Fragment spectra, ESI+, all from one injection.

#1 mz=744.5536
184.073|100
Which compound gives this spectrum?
Composition C41H79NO8P+; not identified further. Class: Glycerophospholipids. (p = 0.92).
Fragment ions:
- 184.073 C5H15NO4P+

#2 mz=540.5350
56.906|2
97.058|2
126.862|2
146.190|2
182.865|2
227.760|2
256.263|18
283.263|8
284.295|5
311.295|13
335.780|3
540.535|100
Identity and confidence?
Composition C34H70NO3+; not identified further. (p = 0.99).
Fragment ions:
- 256.263 C16H34NO+
- 283.263 C18H35O2+
- 284.295 C18H38NO+
- 311.295 C20H39O2+
- 540.535 C34H70NO3+ precursor

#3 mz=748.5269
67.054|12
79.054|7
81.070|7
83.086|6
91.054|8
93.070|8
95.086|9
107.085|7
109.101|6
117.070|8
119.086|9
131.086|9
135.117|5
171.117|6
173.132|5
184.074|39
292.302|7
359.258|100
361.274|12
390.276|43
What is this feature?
Composition C43H75NO7P+; not identified further. Class: Glycerophospholipids. (p = 0.96).
Fragment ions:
- 67.054 C5H7+
- 79.054 C6H7+
- 81.070 C6H9+
- 83.086 C6H11+
- 91.054 C7H7+
- 93.070 C7H9+
- 95.086 C7H11+
- 107.085 C8H11+
- 109.101 C8H13+
- 117.070 C9H9+
- 119.086 C9H11+
- 131.086 C10H11+
- 135.117 C10H15+
- 171.117 C13H15+
- 173.132 C13H17+
- 184.074 C5H15NO4P+
- 359.258 C23H35O3+
- 361.274 C23H37O3+
- 390.276 C20H41NO4P+

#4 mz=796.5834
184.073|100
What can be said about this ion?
Level 4: C45H83NO8P+.
Fragment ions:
- 184.073 C5H15NO4P+

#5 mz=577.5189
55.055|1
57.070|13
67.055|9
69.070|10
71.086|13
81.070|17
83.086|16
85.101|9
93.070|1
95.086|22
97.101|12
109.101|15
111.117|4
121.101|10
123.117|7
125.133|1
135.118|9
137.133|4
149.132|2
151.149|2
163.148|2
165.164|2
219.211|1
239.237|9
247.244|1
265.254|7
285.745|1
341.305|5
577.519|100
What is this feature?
Composition C37H69O4+; not identified further. Class: Glycerolipids. (p = 1.00).
Fragment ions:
- 55.055 C4H7+
- 57.070 C4H9+
- 67.055 C5H7+
- 69.070 C5H9+
- 71.086 C5H11+
- 81.070 C6H9+
- 83.086 C6H11+
- 85.101 C6H13+
- 93.070 C7H9+
- 95.086 C7H11+
- 97.101 C7H13+
- 109.101 C8H13+
- 111.117 C8H15+
- 121.101 C9H13+
- 123.117 C9H15+
- 125.133 C9H17+
- 135.118 C10H15+
- 137.133 C10H17+
- 149.132 C11H17+
- 151.149 C11H19+
- 163.148 C12H19+
- 165.164 C12H21+
- 219.211 C16H27+
- 239.237 C16H31O+
- 265.254 C18H33O+
- 341.305 C21H41O3+
- 577.519 C37H69O4+ precursor

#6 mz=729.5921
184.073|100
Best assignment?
Lipid SM 36:2;O2 (C41H81N2O6P, [M+H]+); chains and positions are not fixed. (p = 1.00).
Fragment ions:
- 184.073 C5H15NO4P+

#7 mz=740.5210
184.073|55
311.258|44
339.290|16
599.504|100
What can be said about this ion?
Composition C41H75NO8P+; not identified further. Class: Glycerophospholipids. (p = 1.00).
Fragment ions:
- 184.073 C5H15NO4P+
- 311.258 C19H35O3+
- 339.290 C21H39O3+
- 599.504 C39H67O4+ (C2H8NO4P lost)

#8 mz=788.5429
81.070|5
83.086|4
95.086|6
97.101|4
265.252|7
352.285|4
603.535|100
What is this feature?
PS 36:2, C42H78NO10P, [M+H]+; phosphatidylserine by its class-specific fragments.
Fragment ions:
- 81.070 C6H9+
- 83.086 C6H11+
- 95.086 C7H11+
- 97.101 C7H13+
- 265.252 C18H33O+
- 352.285 C21H38NO3+
- 603.535 C39H71O4+ (C3H8NO6P lost)

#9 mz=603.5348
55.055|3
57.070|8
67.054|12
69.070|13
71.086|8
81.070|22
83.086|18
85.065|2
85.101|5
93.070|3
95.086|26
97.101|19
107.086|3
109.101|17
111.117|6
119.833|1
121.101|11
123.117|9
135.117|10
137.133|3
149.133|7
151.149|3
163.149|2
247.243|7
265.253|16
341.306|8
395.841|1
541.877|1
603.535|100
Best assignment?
Composition C39H71O4+; not identified further. Class: Glycerolipids. (p = 1.00).
Fragment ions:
- 55.055 C4H7+
- 57.070 C4H9+
- 67.054 C5H7+
- 69.070 C5H9+
- 71.086 C5H11+
- 81.070 C6H9+
- 83.086 C6H11+
- 85.065 C5H9O+
- 85.101 C6H13+
- 93.070 C7H9+
- 95.086 C7H11+
- 97.101 C7H13+
- 107.086 C8H11+
- 109.101 C8H13+
- 111.117 C8H15+
- 121.101 C9H13+
- 123.117 C9H15+
- 135.117 C10H15+
- 137.133 C10H17+
- 149.133 C11H17+
- 151.149 C11H19+
- 163.149 C12H19+
- 247.243 C18H31+
- 265.253 C18H33O+
- 341.306 C21H41O3+
- 603.535 C39H71O4+ precursor

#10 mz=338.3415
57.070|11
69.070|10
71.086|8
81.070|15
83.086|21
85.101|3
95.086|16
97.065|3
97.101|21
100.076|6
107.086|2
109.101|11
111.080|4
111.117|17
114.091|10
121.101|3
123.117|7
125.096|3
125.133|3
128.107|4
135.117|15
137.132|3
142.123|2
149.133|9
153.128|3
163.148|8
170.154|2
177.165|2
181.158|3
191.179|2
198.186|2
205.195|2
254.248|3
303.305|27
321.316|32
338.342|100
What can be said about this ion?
Lipid FA 22:1 amide (C22H43NO, [M+H]+), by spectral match. Compound class: fatty acid amide. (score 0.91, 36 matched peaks).
Fragment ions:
- 57.070 C4H9+
- 69.070 C5H9+
- 71.086 C5H11+
- 81.070 C6H9+
- 83.086 C6H11+
- 85.101 C6H13+
- 95.086 C7H11+
- 97.065 C6H9O+
- 97.101 C7H13+
- 100.076 C5H10NO+
- 107.086 C8H11+
- 109.101 C8H13+
- 111.080 C7H11O+
- 111.117 C8H15+
- 114.091 C6H12NO+
- 121.101 C9H13+
- 123.117 C9H15+
- 125.096 C8H13O+
- 125.133 C9H17+
- 128.107 C7H14NO+
- 135.117 C10H15+
- 137.132 C10H17+
- 142.123 C8H16NO+ (C14H28 lost)
- 149.133 C11H17+ (C11H27NO lost)
- 163.148 C12H19+ (C10H25NO lost)
- 170.154 C10H20NO+ (C12H24 lost)
- 177.165 C13H21+ (C9H23NO lost)
- 198.186 C12H24NO+ (C10H20 lost)
- 254.248 C16H32NO+ (C6H12 lost)
- 303.305 C22H39+ (H2O + NH3 lost)
- 321.316 C22H41O+ (NH3 lost)
- 338.342 C22H44NO+ precursor

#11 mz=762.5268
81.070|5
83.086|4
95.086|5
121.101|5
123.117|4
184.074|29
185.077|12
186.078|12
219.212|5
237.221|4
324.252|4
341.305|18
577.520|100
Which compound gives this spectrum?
PS 34:1, C40H76NO10P, [M+H]+; phosphatidylserine by its class-specific fragments.
Fragment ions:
- 81.070 C6H9+
- 83.086 C6H11+
- 95.086 C7H11+
- 121.101 C9H13+
- 123.117 C9H15+
- 219.212 C16H27+
- 237.221 C16H29O+
- 324.252 C19H34NO3+
- 341.305 C21H41O3+
- 577.520 C37H69O4+ (C3H8NO6P lost)

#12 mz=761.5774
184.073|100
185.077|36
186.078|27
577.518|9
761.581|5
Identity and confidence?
Not annotated.

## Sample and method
Species: Homo sapiens
Mass spectrometer: Thermo Q Exactive Orbitrap
Strain: LNCaP AI
Material: LNCaP AI cells
Extract: butanol-methanol (1:1)
Method: positive polarity, reversed-phase C18
Sample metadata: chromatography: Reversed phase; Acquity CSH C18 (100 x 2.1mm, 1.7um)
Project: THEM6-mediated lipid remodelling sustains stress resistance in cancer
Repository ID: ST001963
